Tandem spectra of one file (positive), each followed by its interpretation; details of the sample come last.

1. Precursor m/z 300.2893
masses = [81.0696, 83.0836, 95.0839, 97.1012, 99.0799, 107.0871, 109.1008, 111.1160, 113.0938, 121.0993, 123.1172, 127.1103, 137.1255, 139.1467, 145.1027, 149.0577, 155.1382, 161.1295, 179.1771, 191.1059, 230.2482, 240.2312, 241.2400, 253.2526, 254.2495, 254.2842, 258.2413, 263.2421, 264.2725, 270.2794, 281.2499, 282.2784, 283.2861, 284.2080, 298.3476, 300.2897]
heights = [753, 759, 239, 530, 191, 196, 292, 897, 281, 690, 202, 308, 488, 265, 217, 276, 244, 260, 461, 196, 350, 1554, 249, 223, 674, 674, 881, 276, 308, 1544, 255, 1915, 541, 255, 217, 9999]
Composition C18H38NO2+; not identified further. Retention 330 s.
Peaks:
- 81.0696 = C6H9+
- 97.1012 = C7H13+
- 99.0799 = C6H11O+
- 109.1008 = C8H13+
- 111.1160 = C8H15+
- 123.1172 = C9H15+
- 127.1103 = C8H15O+
- 139.1467 = C10H19+
- 240.2312 = C15H30NO+ loss of C3H8O
- 253.2526 = C17H33O+ loss of CH5NO
- 254.2842 = C17H36N+ loss of CH2O2
- 258.2413 = C15H32NO2+ loss of C3H6
- 282.2784 = C18H36NO+ loss of H2O
- 300.2897 = C18H38NO2+ (precursor)

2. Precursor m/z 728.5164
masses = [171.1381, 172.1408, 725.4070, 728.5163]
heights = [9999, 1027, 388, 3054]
C36H74NO13+; most likely C36H70O13 as [M+NH4]+. No structure assigned. Retention 362 s.
Ranked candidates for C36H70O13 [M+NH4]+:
- CCCCCCCC(=O)OCCOCCOCCOCCOCCOCCOCCOCCOCCOCCOC(=O)CCCCCCC: 45%
- CCCCCCCC(=O)OCCOCCOCCOCCOCCOCCOCCOCCOCCOCCOC(=O)C(CC)CCCC: 15%
- CCCCC(CC)C(=O)OCCOCCOCCOCCOCCOCCOCCOCCOCCOCCOC(=O)C(CC)CCCC: 4%
- other: 36%
Peaks:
- 171.1381 = C10H19O2+
- 728.5163 = C36H74NO13+ (precursor)

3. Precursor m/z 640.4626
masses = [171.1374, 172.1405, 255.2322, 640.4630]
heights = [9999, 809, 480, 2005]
C32H66NO11+; most likely C32H62O11 as [M+NH4]+. No structure assigned. Class: Fatty Acyls. Retention 366 s.
Ranked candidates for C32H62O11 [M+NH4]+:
- CCCCCCCC(=O)OCCOCCOCCOCCOCCOCCOCCOCCOC(=O)CCCCCCC: 49%
- CCCCCCCC(=O)OCCOCCOCCOCCOCCOCCOCCOCCOC(=O)C(CC)CCCC: 5%
- other: 46%
Peaks:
- 171.1374 = C10H19O2+
- 640.4630 = C32H66NO11+ (precursor)

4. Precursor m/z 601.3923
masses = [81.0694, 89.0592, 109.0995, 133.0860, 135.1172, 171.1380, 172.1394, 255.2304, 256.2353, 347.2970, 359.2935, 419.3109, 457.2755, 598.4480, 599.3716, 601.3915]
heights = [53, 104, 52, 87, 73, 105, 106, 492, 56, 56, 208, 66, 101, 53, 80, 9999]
C30H58NaO10+; most likely C30H58O10 as [M+Na]+. No structure assigned. Retention 369 s.
Ranked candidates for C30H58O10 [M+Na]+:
- CCCCCCCC(=O)OCCOCCOCCOCCOCCOCCOCCOC(=O)CCCCCCC: 32%
- CCCCC(CC)C(=O)OCCOCCOCCOCCOCCOCCOCCOC(=O)C(CC)CCCC: 14%
- CCCCCCCC(=O)OCCOCCOCCOCCOCCOCCOCCOC(=O)C(CC)CCCC: 13%
- other: 41%
Peaks:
- 81.0694 = C6H9+
- 89.0592 = C4H9O2+
- 133.0860 = C6H13O3+
- 135.1172 = C10H15+
- 171.1380 = C10H19O2+
- 255.2304 = C16H31O2+
- 419.3109 = C24H44NaO4+
- 457.2755 = C22H42NaO8+
- 601.3915 = C30H58NaO10+ (precursor)

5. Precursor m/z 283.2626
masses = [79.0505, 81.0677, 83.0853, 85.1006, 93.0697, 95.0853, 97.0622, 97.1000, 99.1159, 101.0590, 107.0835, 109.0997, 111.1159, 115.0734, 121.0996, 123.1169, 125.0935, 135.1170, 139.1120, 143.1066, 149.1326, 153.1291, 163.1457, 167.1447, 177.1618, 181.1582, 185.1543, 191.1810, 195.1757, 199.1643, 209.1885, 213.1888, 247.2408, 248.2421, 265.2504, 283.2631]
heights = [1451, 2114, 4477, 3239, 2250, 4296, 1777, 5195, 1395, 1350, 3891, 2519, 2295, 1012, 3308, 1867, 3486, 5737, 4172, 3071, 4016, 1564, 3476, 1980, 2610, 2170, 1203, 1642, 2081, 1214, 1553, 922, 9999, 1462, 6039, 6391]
Composition C18H35O2+; not identified further. Retention 415 s.
Peaks:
- 83.0853 = C6H11+
- 85.1006 = C6H13+
- 93.0697 = C7H9+
- 95.0853 = C7H11+
- 97.1000 = C7H13+
- 99.1159 = C7H15+
- 101.0590 = C5H9O2+
- 111.1159 = C8H15+
- 123.1169 = C9H15+
- 135.1170 = C10H15+
- 139.1120 = C9H15O+
- 143.1066 = C8H15O2+
- 149.1326 = C11H17+
- 181.1582 = C12H21O+
- 209.1885 = C14H25O+ loss of C4H10O
- 247.2408 = C18H31+ loss of 2 H2O
- 283.2631 = C18H35O2+ (precursor)

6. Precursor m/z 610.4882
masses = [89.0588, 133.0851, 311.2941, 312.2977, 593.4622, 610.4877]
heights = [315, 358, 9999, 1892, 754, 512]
C32H68NO9+; most likely C32H64O9 as [M+NH4]+. No structure assigned. Class: Fatty Acyls. Retention 442 s.
Ranked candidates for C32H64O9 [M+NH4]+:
- CCCCCCCCCCCCCCCCCC(=O)OCCOCCOCCOCCOCCOCCOCCO: 30%
- other: 70%
Peaks:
- 311.2941 = C20H39O2+
- 593.4622 = C32H65O9+ loss of NH3
- 610.4877 = C32H68NO9+ (precursor)

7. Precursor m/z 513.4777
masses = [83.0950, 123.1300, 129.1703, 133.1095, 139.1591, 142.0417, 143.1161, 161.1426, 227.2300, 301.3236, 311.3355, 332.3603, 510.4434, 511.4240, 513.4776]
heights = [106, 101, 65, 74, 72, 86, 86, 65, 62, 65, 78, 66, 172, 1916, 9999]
Unassigned. Retention 470 s.

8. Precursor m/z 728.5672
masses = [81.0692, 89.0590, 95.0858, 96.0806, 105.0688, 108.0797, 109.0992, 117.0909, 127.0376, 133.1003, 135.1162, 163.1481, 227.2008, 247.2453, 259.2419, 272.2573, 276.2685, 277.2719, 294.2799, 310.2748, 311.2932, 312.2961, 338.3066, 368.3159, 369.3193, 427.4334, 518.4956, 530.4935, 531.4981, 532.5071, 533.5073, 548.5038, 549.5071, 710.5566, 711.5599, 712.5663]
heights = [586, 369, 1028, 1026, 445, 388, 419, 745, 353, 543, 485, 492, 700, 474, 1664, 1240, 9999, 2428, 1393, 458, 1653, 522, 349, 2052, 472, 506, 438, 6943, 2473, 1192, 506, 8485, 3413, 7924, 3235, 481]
Lipid HexCer 35:2;O3 (C41H77NO9, [M+H]+); chains and positions are not fixed. Retention 489 s.
Peaks:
- 81.0692 = C6H9+
- 95.0858 = C7H11+
- 96.0806 = C6H10N+
- 105.0688 = C8H9+
- 117.0909 = C6H13O2+
- 133.1003 = C10H13+
- 135.1162 = C10H15+
- 163.1481 = C12H19+
- 259.2419 = C19H31+
- 272.2573 = C16H34NO2+
- 276.2685 = C19H34N+
- 311.2932 = C20H39O2+
- 532.5071 = C35H66NO2+
- 533.5073 = C39H65+
- 710.5566 = C41H76NO8+ loss of H2O

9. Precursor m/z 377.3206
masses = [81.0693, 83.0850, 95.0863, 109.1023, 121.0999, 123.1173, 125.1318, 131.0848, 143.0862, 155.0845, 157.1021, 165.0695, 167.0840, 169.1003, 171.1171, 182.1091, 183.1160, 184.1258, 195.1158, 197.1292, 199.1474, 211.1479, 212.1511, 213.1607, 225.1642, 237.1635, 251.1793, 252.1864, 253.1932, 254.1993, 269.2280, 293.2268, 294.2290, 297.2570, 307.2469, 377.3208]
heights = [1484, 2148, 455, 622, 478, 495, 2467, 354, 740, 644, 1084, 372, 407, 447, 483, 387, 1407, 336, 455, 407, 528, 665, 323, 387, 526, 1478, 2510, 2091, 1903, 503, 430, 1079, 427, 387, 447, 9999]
Composition C28H41+; not identified further. Class: Steroids and steroid derivatives. Retention 506 s.
Ranked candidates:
- CC(C)C(C)C=CC(C)C1CCC2C3=CC=C4C=CCCC4(C)C3=CCC21C as [M+H]+: 10%
- 1alpha-hydroxyvitamin D2, C=C1C(=CC=C2CCCC3(C)C2CCC3C(C)C=CC(C)C(C)C)CC(O)CC1O as [M+H-2H2O]+: 3%
- other: 87%
Peaks:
- 81.0693 = C6H9+
- 83.0850 = C6H11+
- 121.0999 = C9H13+
- 123.1173 = C9H15+
- 125.1318 = C9H17+
- 131.0848 = C10H11+
- 155.0845 = C12H11+
- 165.0695 = C13H9+
- 167.0840 = C13H11+
- 169.1003 = C13H13+
- 171.1171 = C13H15+
- 182.1091 = C14H14+•
- 183.1160 = C14H15+
- 195.1158 = C15H15+
- 199.1474 = C15H19+
- 211.1479 = C16H19+
- 237.1635 = C18H21+
- 251.1793 = C19H23+
- 252.1864 = C19H24+•
- 253.1932 = C19H25+
- 297.2570 = C22H33+ loss of C6H8
- 377.3208 = C28H41+ (precursor)

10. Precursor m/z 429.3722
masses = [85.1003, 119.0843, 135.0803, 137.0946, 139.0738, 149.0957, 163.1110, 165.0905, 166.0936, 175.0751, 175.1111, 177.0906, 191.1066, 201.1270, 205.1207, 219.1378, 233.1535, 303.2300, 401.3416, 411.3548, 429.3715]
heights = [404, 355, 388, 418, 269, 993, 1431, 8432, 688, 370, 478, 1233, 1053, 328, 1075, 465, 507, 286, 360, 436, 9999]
Composition C29H49O2+; not identified further. Class: Prenol lipids. Retention 509 s.
Ranked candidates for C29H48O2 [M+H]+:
- Cc1c(C)c2c(c(C)c1O)CCC(C)(C=CCC(C)CCCC(C)CCCC(C)C)O2: 26%
- other: 74%
Peaks:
- 85.1003 = C6H13+
- 119.0843 = C9H11+
- 135.0803 = C9H11O+
- 137.0946 = C9H13O+
- 149.0957 = C10H13O+
- 163.1110 = C11H15O+
- 165.0905 = C10H13O2+
- 175.0751 = C11H11O2+
- 175.1111 = C12H15O+
- 177.0906 = C11H13O2+
- 191.1066 = C12H15O2+
- 205.1207 = C13H17O2+
- 219.1378 = C14H19O2+
- 233.1535 = C15H21O2+
- 429.3715 = C29H49O2+ (precursor)

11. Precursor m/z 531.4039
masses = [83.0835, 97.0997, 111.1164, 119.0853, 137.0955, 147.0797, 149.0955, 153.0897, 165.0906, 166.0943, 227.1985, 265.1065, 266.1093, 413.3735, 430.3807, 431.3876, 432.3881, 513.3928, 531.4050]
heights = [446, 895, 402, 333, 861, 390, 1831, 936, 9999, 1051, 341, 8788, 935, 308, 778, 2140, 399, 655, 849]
Putatively vitamin e succinate (C33H54O5, [M+H]+): Cc1c(C)c2c(c(C)c1OC(=O)CCC(=O)O)CCC(C)(CCCC(C)CCCC(C)CCCC(C)C)O2 Chain isomers are possible. Compound class: Lipids and lipid-like molecules > Prenol lipids. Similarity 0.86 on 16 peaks. Retention 521 s.
Peaks:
- 111.1164 = C8H15+
- 137.0955 = C9H13O+
- 147.0797 = C10H11O+
- 149.0955 = C10H13O+
- 153.0897 = C9H13O2+
- 165.0906 = C10H13O2+
- 265.1065 = C14H17O5+
- 431.3876 = C29H51O2+
- 513.3928 = C33H53O4+ loss of H2O
- 531.4050 = C33H55O5+ (precursor)

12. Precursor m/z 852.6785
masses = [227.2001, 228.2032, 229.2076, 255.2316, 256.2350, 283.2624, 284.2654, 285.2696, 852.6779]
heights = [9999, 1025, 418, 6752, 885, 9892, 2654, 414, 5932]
C46H94NO12+; most likely C46H90O12 as [M+NH4]+. No structure assigned. Class: Glycerolipids. Retention 552 s.
Ranked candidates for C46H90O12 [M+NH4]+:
- CCCCCCCCCCCCCCCC(=O)OCCOCCOCCOCCOCCOCCOCCOCCOCCOC(=O)CCCCCCCCCCC: 48%
- CCCCCCCCCCCCCC(=O)OCCOCCOCCOCCOCCOCCOCCOCCOCCOC(=O)CCCCCCCCCCCCC (in silico): 6%
- other: 46%
Peaks:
- 227.2001 = C14H27O2+
- 255.2316 = C16H31O2+
- 283.2624 = C18H35O2+
- 852.6779 = C46H94NO12+ (precursor)

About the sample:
Organism: Homo sapiens
MS platform: maXis
Preparation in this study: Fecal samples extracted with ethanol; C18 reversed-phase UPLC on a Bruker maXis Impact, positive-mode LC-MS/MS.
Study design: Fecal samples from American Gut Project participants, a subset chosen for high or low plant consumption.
Method: C18 RP-UPLC, Bruker maXis Impact, positive mode
Extract: ethanol
Material: feces
Data set: AGP high/low plant consumption subset
Keywords: fecal, human
MassIVE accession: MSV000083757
